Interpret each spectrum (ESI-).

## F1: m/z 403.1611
59.014   100 (C2H3O2-)
71.014   46 (C3H3O2-)
85.029   6 (C4H5O2-)
87.009   2 (C3H3O3-)
89.024   47 (C3H5O3-)
95.014   3 (C5H3O2-)
99.045   7
101.024   20 (C4H5O3-)
113.025   17 (C5H5O3-)
119.035   17 (C4H7O4-)
124.053   3
131.035   4 (C5H7O4-)
135.118   5
143.035   3 (C6H7O4-)
161.097   5
179.057   7 (C6H11O6-)
179.108   45
197.118   4
223.098   98 (C12H15O4-)
224.101   7
241.109   10 (C12H17O5-)
403.162   8 (precursor)
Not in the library, but it fragments like Hydroxytyrosol 1-O-glucoside (OCC1OC(OCCc2ccc(O)c(O)c2)C(O)C(O)C1O) offset by +88.0524 = +C4H8O2. That gives C18H28O10 ([M-H]-). The scaffold is a hypothesis. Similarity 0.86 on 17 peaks. Collision energy 27.5.

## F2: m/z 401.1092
59.014   9 (C2H3O2-)
71.014   7 (C3H3O2-)
73.029   2 (C3H5O2-)
83.014   2 (C4H3O2-)
85.030   4 (C4H5O2-)
87.009   2 (C3H3O3-)
95.014   3 (C5H3O2-)
101.025   6 (C4H5O3-)
107.014   5
113.025   3 (C5H5O3-)
123.009   19
124.017   14 (C6H4O3-•)
125.025   21 (C6H5O3-)
137.025   3 (C7H5O3-)
139.004   4
140.012   2
141.019   3 (C6H5O4-)
151.004   13
168.007   4 (C7H4O5-•)
169.014   28 (C7H5O5-)
313.056   3 (C13H13O9- loss of C4H8O2)
401.109   100 (precursor)
The ion is C17H21O11-. Collision energy 27.5.

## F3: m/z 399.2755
67.888   2
141.092   4
143.107   3
167.144   3
176.037   2
195.139   3
213.149   4
237.149   7 (C14H21O3-)
239.166   4
249.003   2
255.160   83 (C14H23O4-)
256.164   8
257.176   100 (C14H25O4-)
258.179   6
The ion is C22H39O6-. Collision energy 27.5.

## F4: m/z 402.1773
59.014   20 (C2H3O2-)
71.014   6 (C3H3O2-)
73.030   8 (C3H5O2-)
89.024   4
101.025   4 (C4H5O3-)
113.025   4 (C5H5O3-)
122.098   32 (C8H12N-)
123.009   4
124.018   4
125.026   4
145.014   5 (C5H5O5-)
151.004   3
163.025   3
164.072   7 (C9H10NO2-)
165.080   4
166.088   47 (C9H12NO2-)
169.015   4
208.098   4
240.124   100 (C12H18NO4-)
241.129   6
257.082   4 (C15H13O4-)
282.136   4
Level 4: C18H28NO9-. Collision energy 27.5.

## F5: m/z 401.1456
59.014   5 (C2H3O2-)
71.014   5 (C3H3O2-)
73.030   2 (C3H5O2-)
83.014   2 (C4H3O2-)
85.030   3 (C4H5O2-)
95.014   2 (C5H3O2-)
101.025   4 (C4H5O3-)
107.014   4
113.024   2 (C5H5O3-)
122.098   2
123.009   18
124.017   15 (C6H4O3-•)
125.025   15 (C6H5O3-)
139.004   3
140.012   2 (C6H4O4-•)
141.020   3 (C6H5O4-)
151.004   14
166.088   3
168.006   5 (C7H4O5-•)
169.014   18 (C7H5O5-)
240.125   7
401.145   100 (precursor)
Likely formula C18H26O10 ([M-H]-, ion C18H25O10-). Collision energy 27.5.

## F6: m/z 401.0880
121.030   8 (C7H5O2-)
218.022   2
227.035   2
243.030   4 (C13H7O5-)
257.009   2
271.025   3
273.004   6
274.012   26
275.016   2
297.040   2
299.020   10
300.027   11 (C15H8O7-•)
311.092   6
313.073   4
314.042   5
339.089   8 (C19H15O6- loss of CH2O3)
340.094   2
357.098   100 (C19H17O7- loss of CO2)
358.101   12
401.088   51 (precursor)
Likely formula C20H18O9 ([M-H]-, ion C20H17O9-). Collision energy 27.5.

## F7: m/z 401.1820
59.014   11 (C2H3O2-)
71.014   3
85.029   2
89.025   3
113.025   3
177.129   7 (C12H17O-)
195.139   100 (C12H19O2-)
196.142   8
239.129   86 (C13H19O4-)
240.133   7
263.129   4
281.141   3
327.217   3
The ion is C19H29O9-. Collision energy 27.5.

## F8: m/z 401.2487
113.920   1
121.030   2 (C7H5O2-)
172.109   1
247.113   7 (C18H15O-)
311.144   3
313.160   4 (C23H21O- loss of C5H12O)
331.170   25 (C23H23O2- loss of C5H10)
332.174   3
333.185   9 (C23H25O2- loss of C5H8)
401.249   100 (precursor)
Tentative composition C28H33O2-. Collision energy 27.5.

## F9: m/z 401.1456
59.014   3 (C2H3O2-)
71.014   3 (C3H3O2-)
73.030   2 (C3H5O2-)
83.014   2 (C4H3O2-)
85.029   2 (C4H5O2-)
95.014   2 (C5H3O2-)
97.029   1 (C5H5O2-)
101.025   4 (C4H5O3-)
107.014   3
111.009   2 (C5H3O3-)
113.025   1 (C5H5O3-)
123.009   18
124.017   15 (C6H4O3-•)
125.025   14 (C6H5O3-)
136.988   1
139.004   3
140.012   2 (C6H4O4-•)
141.019   3 (C6H5O4-)
151.004   11
168.006   5 (C7H4O5-•)
169.014   17 (C7H5O5-)
401.145   100 (precursor)
Likely formula C18H26O10 ([M-H]-, ion C18H25O10-). Collision energy 27.5.

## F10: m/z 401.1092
59.014   13 (C2H3O2-)
87.009   71 (C3H3O3-)
123.009   16
161.025   12 (C9H5O3-)
163.040   24 (C9H7O3-)
164.048   19 (C9H8O3-•)
169.014   12 (C7H5O5-)
176.048   11 (C10H8O3-•)
178.064   23 (C10H10O3-•)
179.036   12 (C9H7O4-)
179.072   39 (C10H11O3-)
191.035   28 (C10H7O4-)
193.051   12 (C10H9O4-)
205.051   13 (C11H9O4-)
206.058   12 (C11H10O4-•)
221.082   13 (C12H13O4-)
262.049   12 (C13H10O6-•)
265.072   73 (C13H13O6-)
277.072   35 (C14H13O6-)
295.083   89 (C14H15O7-)
355.104   23 (C16H19O9- loss of CH2O2)
401.110   100 (precursor)
The ion is C17H21O11-. Collision energy 27.5.

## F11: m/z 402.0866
79.957   15
80.965   4 (HO3S-)
96.960   10 (HO4S-)
121.030   27 (C7H5O2-)
128.072   6 (C6H10NO2-)
135.045   3
136.048   2
179.035   4
180.039   3
200.093   5 (C9H14NO4-)
208.029   100 (C6H10NO5S-)
209.032   4
280.050   46 (C9H14NO7S-)
281.053   2
402.087   46 (precursor)
Ion C16H20NO9S-; neutral C16H21NO9S, RDBE 7; structure open. Collision energy 27.5.

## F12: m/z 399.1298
59.014   14 (C2H3O2-)
71.014   7 (C3H3O2-)
85.029   2 (C4H5O2-)
89.025   4 (C3H5O3-)
95.014   2 (C5H3O2-)
101.025   4 (C4H5O3-)
107.014   5
111.009   2 (C5H3O3-)
113.025   3 (C5H5O3-)
123.009   21
124.017   18 (C6H4O3-•)
125.025   20 (C6H5O3-)
139.004   3
140.012   3 (C6H4O4-•)
141.020   4 (C6H5O4-)
151.004   13
168.006   5 (C7H4O5-•)
169.014   23 (C7H5O5-)
179.035   2 (C9H7O4-)
211.025   2 (C9H7O6-)
271.046   2 (C11H11O8-)
399.130   100 (precursor)
Likely formula C18H24O10 ([M-H]-, ion C18H23O10-). Collision energy 27.5.
Ranked candidates for C18H24O10 [M-H]-: 10% C=CC(C)(C)OC1OC(COC(=O)c2cc(O)c(O)c(O)c2)C(O)C(O)C1O | 4% CC(C)=CCOC1OC(COC(=O)c2cc(O)c(O)c(O)c2)C(O)C(O)C1O (in silico) | 86% none of these

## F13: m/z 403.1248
59.014   6 (C2H3O2-)
71.014   6 (C3H3O2-)
73.030   2 (C3H5O2-)
85.030   3 (C4H5O2-)
95.014   2 (C5H3O2-)
101.024   5 (C4H5O3-)
107.014   4
111.009   2 (C5H3O3-)
113.025   2 (C5H5O3-)
123.009   21
124.017   17 (C6H4O3-•)
125.025   15 (C6H5O3-)
139.004   4
140.012   2 (C6H4O4-•)
141.020   3 (C6H5O4-)
143.046   2
149.061   2 (C9H9O2-)
151.004   14
168.007   4 (C7H4O5-•)
169.014   20 (C7H5O5-)
306.077   2
403.125   100 (precursor)
Likely formula C17H24O11 ([M-H]-, ion C17H23O11-). Collision energy 27.5.
Ranked candidates for C17H24O11 [M-H]-: 15% CC(O)C(C)OC1OC(COC(=O)c2cc(O)c(O)c(O)c2)C(O)C(O)C1O (in silico) | 85% none of these

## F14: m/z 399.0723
190.028   3
193.015   4
202.028   2
221.009   6
228.007   2
245.009   2
257.009   3
258.017   2
273.004   2
274.012   29
283.025   3
284.032   2
287.020   2
299.019   5
300.027   2
309.077   4 (C18H13O5- loss of C2H2O4)
312.028   2
325.035   3
337.072   5 (C19H13O6- loss of CH2O3)
355.082   100 (C19H15O7- loss of CO2)
356.086   12
399.072   9 (precursor)
Likely formula C20H16O9 ([M-H]-, ion C20H15O9-). Collision energy 27.5.

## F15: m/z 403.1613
59.014   100 (C2H3O2-)
71.014   12 (C3H3O2-)
73.030   8 (C3H5O2-)
85.029   5 (C4H5O2-)
87.009   8 (C3H3O3-)
89.025   6 (C3H5O3-)
101.024   7 (C4H5O3-)
113.024   5 (C5H5O3-)
137.097   5 (C9H13O-)
159.118   4
161.097   5 (C11H13O-)
163.077   4
179.108   14 (C11H15O2-)
181.087   9 (C10H13O3-)
197.118   47 (C11H17O3-)
198.122   4
223.098   20 (C12H15O4-)
241.108   72 (C12H17O5-)
283.119   23 (C14H19O6-)
313.130   7 (C15H21O7- loss of C3H6O3)
343.142   31
403.159   11 (precursor)
The ion is C18H27O10-. Collision energy 27.5.

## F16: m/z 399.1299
59.014   5 (C2H3O2-)
71.014   6 (C3H3O2-)
75.009   6 (C2H3O3-)
85.030   5 (C4H5O2-)
99.009   2
101.024   3 (C4H5O3-)
107.014   8
123.009   11
124.017   10 (C6H4O3-•)
125.025   39 (C6H5O3-)
129.020   2
139.004   2
141.020   3 (C6H5O4-)
151.004   6
168.006   4
169.014   61 (C7H5O5-)
170.017   3
177.041   22 (C6H9O6-)
211.025   2
300.999   2
329.051   7 (C13H13O10- loss of C5H10)
399.130   100 (precursor)
Likely formula C18H24O10 ([M-H]-, ion C18H23O10-). Collision energy 27.5.
Ranked candidates for C18H24O10 [M-H]-: 10% C=CC(C)(C)OC1OC(COC(=O)c2cc(O)c(O)c(O)c2)C(O)C(O)C1O | 4% CC(C)=CCOC1OC(COC(=O)c2cc(O)c(O)c(O)c2)C(O)C(O)C1O (in silico) | 86% none of these

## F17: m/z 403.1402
59.014   100 (C2H3O2-)
71.014   2
101.025   2
243.103   3
273.004   5
Tentative composition C21H23O8-. Collision energy 27.5.

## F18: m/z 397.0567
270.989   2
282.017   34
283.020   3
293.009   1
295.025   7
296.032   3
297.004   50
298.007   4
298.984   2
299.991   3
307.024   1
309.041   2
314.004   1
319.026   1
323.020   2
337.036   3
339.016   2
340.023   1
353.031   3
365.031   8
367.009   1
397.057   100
Tentative composition C20H13O9-. Collision energy 27.5.
Ranked candidates for C20H14O9 [M-H]-: 20% COc1cc2oc(=O)c3c4cc5c(cc4oc3c2c(OC)c1OC(C)=O)OCO5 | 80% none of these

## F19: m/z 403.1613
59.014   100 (C2H3O2-)
71.014   13 (C3H3O2-)
85.030   6 (C4H5O2-)
89.025   6 (C3H5O3-)
95.014   3
101.025   9 (C4H5O3-)
107.014   4
113.025   6 (C5H5O3-)
119.035   3
123.009   16
124.017   8
125.025   15 (C6H5O3-)
128.036   3
143.046   4
151.004   11
161.046   8 (C6H9O5-)
166.064   11 (C9H10O3-•)
168.007   3
169.014   21 (C7H5O5-)
181.087   14 (C10H13O3-)
241.145   3
306.075   5
The ion is C18H27O10-. Collision energy 27.5.

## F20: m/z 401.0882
173.025   14
174.032   16 (C10H6O3-•)
176.012   26
189.019   11
190.027   12 (C10H6O4-•)
201.020   15
202.027   50 (C11H6O4-•)
208.002   21
229.014   10
230.022   32
232.001   9
241.051   9 (C14H9O4-)
245.009   19
246.988   8
269.082   8 (C16H13O4-)
274.012   18
297.077   28 (C17H13O5-)
298.084   15 (C17H14O5-•)
325.071   12 (C18H13O6- loss of C2H4O3)
329.103   13 (C18H17O6- loss of C2O3)
373.093   32 (C19H17O8- loss of CO)
401.088   100 (precursor)
Likely formula C20H18O9 ([M-H]-, ion C20H17O9-). Collision energy 27.5.

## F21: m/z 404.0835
59.014   4
61.988   100
135.045   7 (C8H7O2-)
169.015   3
Formula only (level 4): ion C15H18NO12-; adduct uncertain. Collision energy 27.5.

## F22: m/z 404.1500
58.030   12 (C2H4NO-)
59.014   15 (C2H3O2-)
74.025   27 (C2H4NO2-)
86.025   10 (C3H4NO2-)
87.056   9 (C3H7N2O-)
99.056   24 (C4H7N2O-)
123.009   6
128.036   60 (C5H6NO3-)
141.067   6 (C6H9N2O2-)
143.046   83 (C5H7N2O3-)
146.046   8 (C5H8NO4-)
160.007   23 (C5H6NO3S-)
167.047   6 (C7H7N2O3-)
169.015   8 (C7H5O5-)
177.034   8
179.047   13 (C8H7N2O3-)
210.089   14 (C9H12N3O3-)
254.079   22 (C10H12N3O5-)
272.089   40 (C10H14N3O6-)
288.067   11 (C10H14N3O5S-)
306.077   100 (C10H16N3O6S- loss of C6H10O)
307.079   8
Likely formula C16H27N3O7S ([M-H]-, ion C16H26N3O7S-). Likely class: Carboxylic acids and derivatives. Collision energy 27.5.
Ranked candidates for C16H27N3O7S [M-H]-: 20% CCCC(CC=O)SCC(NC(=O)CCC(N)C(=O)O)C(=O)NCC(=O)O | 80% none of these

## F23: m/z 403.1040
177.019   5 (C9H5O4-)
189.019   7
190.027   4 (C10H6O4-•)
203.035   12 (C11H7O4-)
204.043   8 (C11H8O4-•)
227.035   7 (C13H7O4-)
228.042   3 (C13H8O4-•)
229.051   6 (C13H9O4-)
247.062   5 (C13H11O5-)
255.031   3
270.053   4 (C15H10O5-•)
285.040   3 (C15H9O6-)
287.056   9 (C15H11O6-)
299.093   18 (C17H15O5-)
327.088   28 (C18H15O6- loss of C2H4O3)
328.091   3
331.119   5 (C18H19O6- loss of C2O3)
343.082   6 (C18H15O7- loss of C2H4O2)
359.113   3 (C19H19O7- loss of CO2)
371.078   6 (C19H15O8- loss of CH4O)
375.108   7 (C19H19O8- loss of CO)
403.104   100 (precursor)
The ion is C20H19O9-. Collision energy 27.5.

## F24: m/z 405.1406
59.014   33 (C2H3O2-)
71.014   24 (C3H3O2-)
85.029   11 (C4H5O2-)
101.025   15 (C4H5O3-)
107.014   10
113.025   12 (C5H5O3-)
123.009   50
124.017   21 (C6H4O3-•)
125.025   55 (C6H5O3-)
139.004   11
141.019   12 (C6H5O4-)
151.004   35
165.020   23 (C8H5O4-)
169.015   70 (C7H5O5-)
177.019   13 (C9H5O4-)
179.035   50 (C9H7O4-)
180.043   29 (C9H8O4-•)
194.059   22 (C10H10O4-•)
195.066   100 (C10H11O4-)
225.077   25 (C11H13O5-)
275.021   12
300.999   17
The ion is C17H25O11-. Collision energy 27.5.

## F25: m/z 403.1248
59.014   7 (C2H3O2-)
71.014   6 (C3H3O2-)
73.030   2 (C3H5O2-)
83.014   2 (C4H3O2-)
85.030   4 (C4H5O2-)
89.025   1 (C3H5O3-)
95.014   2 (C5H3O2-)
101.025   5 (C4H5O3-)
107.014   5
111.009   1 (C5H3O3-)
113.025   3 (C5H5O3-)
123.009   18
124.017   13 (C6H4O3-•)
125.025   18 (C6H5O3-)
139.004   3
140.012   2 (C6H4O4-•)
141.019   4 (C6H5O4-)
151.004   13
168.006   3 (C7H4O5-•)
169.014   22 (C7H5O5-)
313.057   2 (C13H13O9- loss of C4H10O2)
403.125   100 (precursor)
Likely formula C17H24O11 ([M-H]-, ion C17H23O11-). Collision energy 27.5.
Ranked candidates for C17H24O11 [M-H]-: 15% CC(O)C(C)OC1OC(COC(=O)c2cc(O)c(O)c(O)c2)C(O)C(O)C1O (in silico) | 85% none of these

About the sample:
Source given for the study: Stachyurus yunnanensis
Acquired on: Q Exactive
Data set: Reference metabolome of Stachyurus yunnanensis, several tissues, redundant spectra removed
